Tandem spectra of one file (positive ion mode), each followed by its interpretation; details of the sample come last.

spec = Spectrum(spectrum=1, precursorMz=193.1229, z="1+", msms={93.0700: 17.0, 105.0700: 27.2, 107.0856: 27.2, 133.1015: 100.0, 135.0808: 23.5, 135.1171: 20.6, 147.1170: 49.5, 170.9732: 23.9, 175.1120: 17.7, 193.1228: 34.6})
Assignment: The ion is C12H17O2+. (p = 1.00). Observed at 2.5 min.
Assigned peaks: 93.0700 C7H9+ | 105.0700 C8H9+ | 107.0856 C8H11+ | 133.1015 C10H13+ | 135.0808 C9H11O+ | 135.1171 C10H15+ | 147.1170 C11H15+ | 175.1120 C12H15O+ | 193.1228 C12H17O2+ (precursor)

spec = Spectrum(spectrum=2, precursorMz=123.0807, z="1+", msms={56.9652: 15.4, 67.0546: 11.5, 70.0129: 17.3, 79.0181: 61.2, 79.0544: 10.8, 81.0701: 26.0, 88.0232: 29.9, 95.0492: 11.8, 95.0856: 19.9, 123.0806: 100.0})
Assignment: Ion C8H11O+, likely [M+H]+ of C8H10O; structure open. (p = 0.96). Observed at 2.6 min.
Assigned peaks: 67.0546 C5H7+ | 79.0181 C5H3O+ | 79.0544 C6H7+ | 81.0701 C6H9+ | 95.0492 C6H7O+ | 95.0856 C7H11+ | 123.0806 C8H11O+ (precursor)

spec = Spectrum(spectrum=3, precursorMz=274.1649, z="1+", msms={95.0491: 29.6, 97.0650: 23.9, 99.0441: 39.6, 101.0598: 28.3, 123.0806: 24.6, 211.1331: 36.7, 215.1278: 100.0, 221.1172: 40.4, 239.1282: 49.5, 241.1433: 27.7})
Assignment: The ion is C13H24NO5+. (p = 0.98). Observed at 2.6 min.
Assigned peaks: 95.0491 C6H7O+ | 97.0650 C6H9O+ | 99.0441 C5H7O2+ | 101.0598 C5H9O2+ | 123.0806 C8H11O+ | 211.1331 C12H19O3+ | 215.1278 C11H19O4+ | 221.1172 C13H17O3+ | 239.1282 C13H19O4+

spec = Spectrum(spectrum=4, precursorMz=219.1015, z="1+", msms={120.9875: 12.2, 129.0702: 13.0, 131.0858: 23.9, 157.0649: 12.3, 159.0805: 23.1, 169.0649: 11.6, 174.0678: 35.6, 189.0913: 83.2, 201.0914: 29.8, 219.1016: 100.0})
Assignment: The ion is C13H15O3+. Possibly formed in the source. (p = 1.00). Observed at 2.7 min.
Assigned peaks: 129.0702 C10H9+ | 131.0858 C10H11+ | 157.0649 C11H9O+ | 159.0805 C11H11O+ | 169.0649 C12H9O+ | 174.0678 C11H10O2+• | 189.0913 C12H13O2+ | 201.0914 C13H13O2+ | 219.1016 C13H15O3+ (precursor)

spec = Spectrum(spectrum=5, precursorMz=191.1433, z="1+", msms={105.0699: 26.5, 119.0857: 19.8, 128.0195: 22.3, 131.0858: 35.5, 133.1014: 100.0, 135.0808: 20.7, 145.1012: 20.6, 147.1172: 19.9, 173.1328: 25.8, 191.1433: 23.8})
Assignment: The ion is C13H19O+. (p = 1.00). Observed at 2.7 min.
Assigned peaks: 105.0699 C8H9+ | 119.0857 C9H11+ | 131.0858 C10H11+ | 133.1014 C10H13+ | 135.0808 C9H11O+ | 145.1012 C11H13+ | 147.1172 C11H15+ | 173.1328 C13H17+ | 191.1433 C13H19O+ (precursor)

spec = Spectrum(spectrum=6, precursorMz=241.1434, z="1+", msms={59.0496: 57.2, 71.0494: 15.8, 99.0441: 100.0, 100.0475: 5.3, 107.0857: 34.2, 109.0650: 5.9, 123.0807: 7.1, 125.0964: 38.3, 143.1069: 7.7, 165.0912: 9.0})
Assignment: The ion is C13H21O4+. (p = 0.99). Observed at 2.7 min.
Assigned peaks: 59.0496 C3H7O+ | 71.0494 C4H7O+ | 99.0441 C5H7O2+ | 107.0857 C8H11+ | 109.0650 C7H9O+ | 123.0807 C8H11O+ | 125.0964 C8H13O+ | 143.1069 C8H15O2+ | 165.0912 C10H13O2+

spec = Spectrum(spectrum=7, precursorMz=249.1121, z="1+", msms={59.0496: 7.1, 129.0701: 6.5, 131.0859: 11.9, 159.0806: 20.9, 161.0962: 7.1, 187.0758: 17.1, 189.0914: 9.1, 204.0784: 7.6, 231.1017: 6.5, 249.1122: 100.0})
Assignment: The ion is C14H17O4+. (p = 1.00). Observed at 2.8 min.
Assigned peaks: 59.0496 C3H7O+ | 129.0701 C10H9+ | 131.0859 C10H11+ | 159.0806 C11H11O+ | 161.0962 C11H13O+ | 187.0758 C12H11O2+ | 189.0914 C12H13O2+ | 204.0784 C12H12O3+• | 231.1017 C14H15O3+ | 249.1122 C14H17O4+ (precursor)

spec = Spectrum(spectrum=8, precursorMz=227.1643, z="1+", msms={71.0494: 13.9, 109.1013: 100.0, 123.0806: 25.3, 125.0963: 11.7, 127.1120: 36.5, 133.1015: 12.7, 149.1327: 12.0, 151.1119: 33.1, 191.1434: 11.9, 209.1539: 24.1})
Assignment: The ion is C13H23O3+. (p = 1.00). Observed at 2.9 min.
Assigned peaks: 71.0494 C4H7O+ | 109.1013 C8H13+ | 123.0806 C8H11O+ | 125.0963 C8H13O+ | 127.1120 C8H15O+ | 133.1015 C10H13+ | 149.1327 C11H17+ | 151.1119 C10H15O+ | 191.1434 C13H19O+ | 209.1539 C13H21O2+

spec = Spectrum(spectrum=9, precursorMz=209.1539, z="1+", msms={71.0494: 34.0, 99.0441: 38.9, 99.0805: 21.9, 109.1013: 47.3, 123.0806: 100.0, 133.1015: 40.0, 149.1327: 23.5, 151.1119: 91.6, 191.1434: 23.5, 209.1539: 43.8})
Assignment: The ion is C13H21O2+. (p = 1.00). Observed at 2.9 min.
Assigned peaks: 71.0494 C4H7O+ | 99.0441 C5H7O2+ | 99.0805 C6H11O+ | 109.1013 C8H13+ | 123.0806 C8H11O+ | 133.1015 C10H13+ | 149.1327 C11H17+ | 151.1119 C10H15O+ | 191.1434 C13H19O+ | 209.1539 C13H21O2+ (precursor)

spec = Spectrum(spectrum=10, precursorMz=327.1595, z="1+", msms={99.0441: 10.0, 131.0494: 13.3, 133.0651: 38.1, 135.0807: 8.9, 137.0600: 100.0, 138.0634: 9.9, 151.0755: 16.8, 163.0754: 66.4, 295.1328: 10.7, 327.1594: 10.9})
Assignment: The ion is C20H23O4+. (p = 1.00). Observed at 2.9 min.
Assigned peaks: 99.0441 C5H7O2+ | 131.0494 C9H7O+ | 133.0651 C9H9O+ | 135.0807 C9H11O+ | 137.0600 C8H9O2+ | 151.0755 C9H11O2+ | 163.0754 C10H11O2+ | 295.1328 C19H19O3+ | 327.1594 C20H23O4+ (precursor)

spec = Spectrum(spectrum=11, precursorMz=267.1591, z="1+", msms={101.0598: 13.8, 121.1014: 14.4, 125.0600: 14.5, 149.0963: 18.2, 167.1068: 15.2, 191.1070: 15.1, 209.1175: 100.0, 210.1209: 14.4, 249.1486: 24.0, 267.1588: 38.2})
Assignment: The ion is C15H23O4+. (p = 1.00). Observed at 3.0 min.
Assigned peaks: 101.0598 C5H9O2+ | 121.1014 C9H13+ | 125.0600 C7H9O2+ | 149.0963 C10H13O+ | 167.1068 C10H15O2+ | 191.1070 C12H15O2+ | 209.1175 C12H17O3+ | 249.1486 C15H21O3+ | 267.1588 C15H23O4+ (precursor)

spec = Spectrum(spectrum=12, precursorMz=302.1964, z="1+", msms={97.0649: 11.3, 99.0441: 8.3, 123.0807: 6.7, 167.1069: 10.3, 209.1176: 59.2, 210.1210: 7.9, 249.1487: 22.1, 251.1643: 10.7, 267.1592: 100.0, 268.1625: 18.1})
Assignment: Ion C15H28NO5+, likely [M+NH4]+ of C15H24O5; structure open. (p = 0.97). Observed at 3.0 min.
Assigned peaks: 97.0649 C6H9O+ | 99.0441 C5H7O2+ | 123.0807 C8H11O+ | 167.1069 C10H15O2+ | 209.1176 C12H17O3+ | 249.1487 C15H21O3+ | 267.1592 C15H23O4+

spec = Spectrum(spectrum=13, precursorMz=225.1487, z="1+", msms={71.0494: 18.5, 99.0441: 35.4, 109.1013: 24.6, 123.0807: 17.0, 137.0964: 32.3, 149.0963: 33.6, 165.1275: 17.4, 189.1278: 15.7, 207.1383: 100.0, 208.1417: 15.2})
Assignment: The ion is C13H21O3+. (p = 1.00). Observed at 3.0 min.
Assigned peaks: 71.0494 C4H7O+ | 99.0441 C5H7O2+ | 109.1013 C8H13+ | 123.0807 C8H11O+ | 137.0964 C9H13O+ | 149.0963 C10H13O+ | 165.1275 C11H17O+ | 189.1278 C13H17O+ | 207.1383 C13H19O2+

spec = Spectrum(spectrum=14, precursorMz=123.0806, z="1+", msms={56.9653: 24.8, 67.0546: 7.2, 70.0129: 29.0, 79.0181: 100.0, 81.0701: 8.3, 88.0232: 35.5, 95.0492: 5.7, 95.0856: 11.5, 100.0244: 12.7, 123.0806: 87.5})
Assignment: Ion C8H11O+, likely [M+H]+ of C8H10O; structure open. (p = 0.99). Observed at 3.1 min.
Assigned peaks: 67.0546 C5H7+ | 79.0181 C5H3O+ | 81.0701 C6H9+ | 95.0492 C6H7O+ | 95.0856 C7H11+ | 123.0806 C8H11O+ (precursor)

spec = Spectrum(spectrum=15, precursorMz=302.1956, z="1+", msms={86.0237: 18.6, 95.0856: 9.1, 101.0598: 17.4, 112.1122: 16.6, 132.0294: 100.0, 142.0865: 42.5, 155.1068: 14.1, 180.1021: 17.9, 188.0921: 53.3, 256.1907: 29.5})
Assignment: Ion C15H28NO5+, likely [M+H]+ of C15H27NO5; structure open. Likely class: Carboxylic acids and derivatives. (p = 0.98). Observed at 3.2 min.
Assigned peaks: 86.0237 C3H4NO2+ | 95.0856 C7H11+ | 101.0598 C5H9O2+ | 112.1122 C7H14N+ | 132.0294 C4H6NO4+ | 142.0865 C7H12NO2+ | 155.1068 C9H15O2+ | 188.0921 C8H14NO4+ | 256.1907 C14H26NO3+

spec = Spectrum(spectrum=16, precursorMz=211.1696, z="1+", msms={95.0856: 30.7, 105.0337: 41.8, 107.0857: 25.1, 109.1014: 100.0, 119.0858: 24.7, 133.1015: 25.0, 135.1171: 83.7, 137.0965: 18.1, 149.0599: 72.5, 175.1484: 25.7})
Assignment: Ion C13H23O2+, likely [M+H]+ of C13H22O2; structure open. (p = 0.98). Observed at 3.4 min.
Assigned peaks: 95.0856 C7H11+ | 107.0857 C8H11+ | 109.1014 C8H13+ | 133.1015 C10H13+ | 135.1171 C10H15+ | 137.0965 C9H13O+ | 175.1484 C13H19+

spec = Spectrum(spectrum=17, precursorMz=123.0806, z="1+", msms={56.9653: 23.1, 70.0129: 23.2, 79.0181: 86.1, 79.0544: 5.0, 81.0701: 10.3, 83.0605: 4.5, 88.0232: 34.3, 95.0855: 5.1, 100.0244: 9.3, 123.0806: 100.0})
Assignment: Ion C8H11O+, likely [M+H]+ of C8H10O; structure open. (p = 0.99). Observed at 3.4 min.
Assigned peaks: 79.0181 C5H3O+ | 79.0544 C6H7+ | 81.0701 C6H9+ | 95.0855 C7H11+ | 123.0806 C8H11O+ (precursor)

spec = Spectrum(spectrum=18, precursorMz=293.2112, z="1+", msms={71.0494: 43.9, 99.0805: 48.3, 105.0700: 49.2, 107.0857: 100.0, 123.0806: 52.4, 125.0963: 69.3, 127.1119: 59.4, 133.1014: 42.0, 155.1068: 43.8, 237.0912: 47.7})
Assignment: The ion is C18H29O3+. (p = 1.00). Observed at 3.5 min.
Assigned peaks: 71.0494 C4H7O+ | 99.0805 C6H11O+ | 105.0700 C8H9+ | 107.0857 C8H11+ | 123.0806 C8H11O+ | 125.0963 C8H13O+ | 127.1119 C8H15O+ | 133.1014 C10H13+ | 155.1068 C9H15O2+

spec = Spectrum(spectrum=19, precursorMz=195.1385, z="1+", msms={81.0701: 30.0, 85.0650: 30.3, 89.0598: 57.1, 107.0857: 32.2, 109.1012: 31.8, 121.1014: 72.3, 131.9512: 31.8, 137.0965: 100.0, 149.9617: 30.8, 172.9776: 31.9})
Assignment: The ion is C12H19O2+. (p = 1.00). Observed at 3.6 min.
Assigned peaks: 81.0701 C6H9+ | 85.0650 C5H9O+ | 107.0857 C8H11+ | 109.1012 C8H13+ | 121.1014 C9H13+ | 137.0965 C9H13O+

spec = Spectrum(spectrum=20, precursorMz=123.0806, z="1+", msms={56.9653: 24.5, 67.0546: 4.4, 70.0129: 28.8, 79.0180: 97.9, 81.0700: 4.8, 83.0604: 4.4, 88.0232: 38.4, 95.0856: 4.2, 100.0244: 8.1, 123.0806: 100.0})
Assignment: Ion C8H11O+, likely [M+H]+ of C8H10O; structure open. (p = 0.99). Observed at 3.6 min.
Assigned peaks: 67.0546 C5H7+ | 79.0180 C5H3O+ | 81.0700 C6H9+ | 95.0856 C7H11+ | 123.0806 C8H11O+ (precursor)

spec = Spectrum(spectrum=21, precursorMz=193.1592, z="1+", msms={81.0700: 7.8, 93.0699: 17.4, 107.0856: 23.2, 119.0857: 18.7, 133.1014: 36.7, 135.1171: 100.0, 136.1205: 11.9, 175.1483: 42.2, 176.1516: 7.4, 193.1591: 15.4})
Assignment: Ion C13H21O+, likely [M+H]+ of C13H20O; structure open. (p = 0.79). Observed at 3.7 min.
Possible structures for C13H20O [M+H]+ (probability): Ionone, CC(=O)C=CC1C(C)=CCCC1(C)C (0.10) | 1-(3-methyl-6-prop-1-en-2-ylcyclohex-2-en-1-yl)propan-2-one, C=C(C)C1CCC(C)=CC1CC(C)=O (0.05) | pseudoionone, CC(=O)C=CC=C(C)CCC=C(C)C (0.04) | other (0.81)
Assigned peaks: 81.0700 C6H9+ | 93.0699 C7H9+ | 107.0856 C8H11+ | 119.0857 C9H11+ | 133.1014 C10H13+ | 135.1171 C10H15+ | 175.1483 C13H19+ | 193.1591 C13H21O+ (precursor)

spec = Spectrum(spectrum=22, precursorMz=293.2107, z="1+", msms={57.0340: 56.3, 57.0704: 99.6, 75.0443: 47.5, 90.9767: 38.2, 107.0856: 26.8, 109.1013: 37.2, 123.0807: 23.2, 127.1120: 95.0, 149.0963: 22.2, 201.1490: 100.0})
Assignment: The ion is C18H29O3+. (p = 0.97). Observed at 3.7 min.
Assigned peaks: 57.0340 C3H5O+ | 57.0704 C4H9+ | 75.0443 C3H7O2+ | 107.0856 C8H11+ | 109.1013 C8H13+ | 123.0807 C8H11O+ | 127.1120 C8H15O+ | 149.0963 C10H13O+ | 201.1490 C11H21O3+

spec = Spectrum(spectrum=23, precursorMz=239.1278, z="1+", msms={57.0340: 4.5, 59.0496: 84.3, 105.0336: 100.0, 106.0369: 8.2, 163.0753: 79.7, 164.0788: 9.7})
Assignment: Ion C13H19O4+, likely [M+H]+ of C13H18O4; structure open. Likely class: Benzene and substituted derivatives. (p = 0.99). Observed at 3.9 min.
Possible structures for C13H18O4 [M+H]+ (probability): 1-(1-hydroxypropan-2-yloxy)propan-2-yl benzoate, CC(CO)OCC(C)OC(=O)c1ccccc1 (0.05) | 3-(3-hydroxypropoxy)propyl benzoate, O=C(OCCCOCCCO)c1ccccc1 (0.04) | 1-(2-hydroxypropoxy)propan-2-yl benzoate, CC(O)COCC(C)OC(=O)c1ccccc1 (0.03) | other (0.88)
Assigned peaks: 57.0340 C3H5O+ | 59.0496 C3H7O+ | 105.0336 C7H5O+ | 163.0753 C10H11O2+

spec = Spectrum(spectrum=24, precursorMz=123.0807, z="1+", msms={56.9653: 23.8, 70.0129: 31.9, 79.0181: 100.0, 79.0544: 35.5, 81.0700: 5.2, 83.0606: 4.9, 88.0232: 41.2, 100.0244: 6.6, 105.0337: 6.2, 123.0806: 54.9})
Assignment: The ion is C8H11O+. Possibly formed in the source. (p = 1.00). Observed at 3.9 min.
Assigned peaks: 79.0181 C5H3O+ | 79.0544 C6H7+ | 81.0700 C6H9+ | 123.0806 C8H11O+ (precursor)

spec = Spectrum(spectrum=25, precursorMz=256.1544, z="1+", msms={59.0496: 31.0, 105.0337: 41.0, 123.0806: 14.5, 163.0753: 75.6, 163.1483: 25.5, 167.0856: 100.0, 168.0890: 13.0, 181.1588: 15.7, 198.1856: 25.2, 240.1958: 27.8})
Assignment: The ion is C13H22NO4+. Another ion of the same compound would help confirm this. (p = 0.94). Observed at 4.0 min.
Assigned peaks: 59.0496 C3H7O+ | 105.0337 C7H5O+ | 123.0806 C8H11O+ | 163.0753 C10H11O2+ | 163.1483 C12H19+ | 167.0856 C13H11+ | 181.1588 C12H21O+

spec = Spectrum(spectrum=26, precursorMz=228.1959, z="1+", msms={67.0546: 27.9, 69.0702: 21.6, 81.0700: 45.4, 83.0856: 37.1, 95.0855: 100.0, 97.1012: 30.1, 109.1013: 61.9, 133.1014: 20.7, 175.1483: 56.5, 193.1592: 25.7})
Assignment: The ion is C13H26NO2+. Likely class: Fatty Acyls. (p = 1.00). Observed at 4.0 min.
Assigned peaks: 67.0546 C5H7+ | 69.0702 C5H9+ | 81.0700 C6H9+ | 83.0856 C6H11+ | 95.0855 C7H11+ | 97.1012 C7H13+ | 109.1013 C8H13+ | 133.1014 C10H13+ | 175.1483 C13H19+ | 193.1592 C13H21O+

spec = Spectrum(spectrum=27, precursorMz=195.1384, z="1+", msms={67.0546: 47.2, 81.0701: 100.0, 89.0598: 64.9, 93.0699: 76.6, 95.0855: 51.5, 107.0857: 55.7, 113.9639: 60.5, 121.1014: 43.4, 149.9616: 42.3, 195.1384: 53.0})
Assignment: The ion is C12H19O2+. (p = 1.00). Observed at 4.1 min.
Assigned peaks: 67.0546 C5H7+ | 81.0701 C6H9+ | 93.0699 C7H9+ | 95.0855 C7H11+ | 107.0857 C8H11+ | 121.1014 C9H13+ | 195.1384 C12H19O2+ (precursor)

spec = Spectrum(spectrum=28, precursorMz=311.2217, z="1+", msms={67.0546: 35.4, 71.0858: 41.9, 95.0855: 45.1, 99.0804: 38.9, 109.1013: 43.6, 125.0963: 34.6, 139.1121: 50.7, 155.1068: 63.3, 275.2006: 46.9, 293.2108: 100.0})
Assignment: The ion is C18H31O4+. (p = 1.00). Observed at 4.1 min.
Assigned peaks: 67.0546 C5H7+ | 71.0858 C5H11+ | 95.0855 C7H11+ | 99.0804 C6H11O+ | 109.1013 C8H13+ | 125.0963 C8H13O+ | 139.1121 C9H15O+ | 155.1068 C9H15O2+ | 275.2006 C18H27O2+ | 293.2108 C18H29O3+

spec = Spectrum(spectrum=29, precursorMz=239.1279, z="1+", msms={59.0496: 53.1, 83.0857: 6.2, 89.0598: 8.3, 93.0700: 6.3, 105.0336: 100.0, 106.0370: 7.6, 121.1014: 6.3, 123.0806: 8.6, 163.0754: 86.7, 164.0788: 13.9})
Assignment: Ion C13H19O4+, likely [M+H]+ of C13H18O4; structure open. Likely class: Benzene and substituted derivatives. (p = 0.95). Observed at 4.1 min.
Possible structures for C13H18O4 [M+H]+ (probability): 1-(2-hydroxypropoxy)propan-2-yl benzoate, CC(O)COCC(C)OC(=O)c1ccccc1 (0.10) | other (0.90)
Assigned peaks: 59.0496 C3H7O+ | 83.0857 C6H11+ | 89.0598 C4H9O2+ | 93.0700 C7H9+ | 105.0336 C7H5O+ | 121.1014 C9H13+ | 123.0806 C8H11O+ | 163.0754 C10H11O2+

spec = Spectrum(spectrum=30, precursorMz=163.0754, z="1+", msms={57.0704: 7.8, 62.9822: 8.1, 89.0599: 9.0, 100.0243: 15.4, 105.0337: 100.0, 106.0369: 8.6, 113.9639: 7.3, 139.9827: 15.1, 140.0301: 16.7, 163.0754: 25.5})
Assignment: The ion is C10H11O2+. (p = 0.94). Observed at 4.3 min.
Assigned peaks: 105.0337 C7H5O+ | 163.0754 C10H11O2+ (precursor)
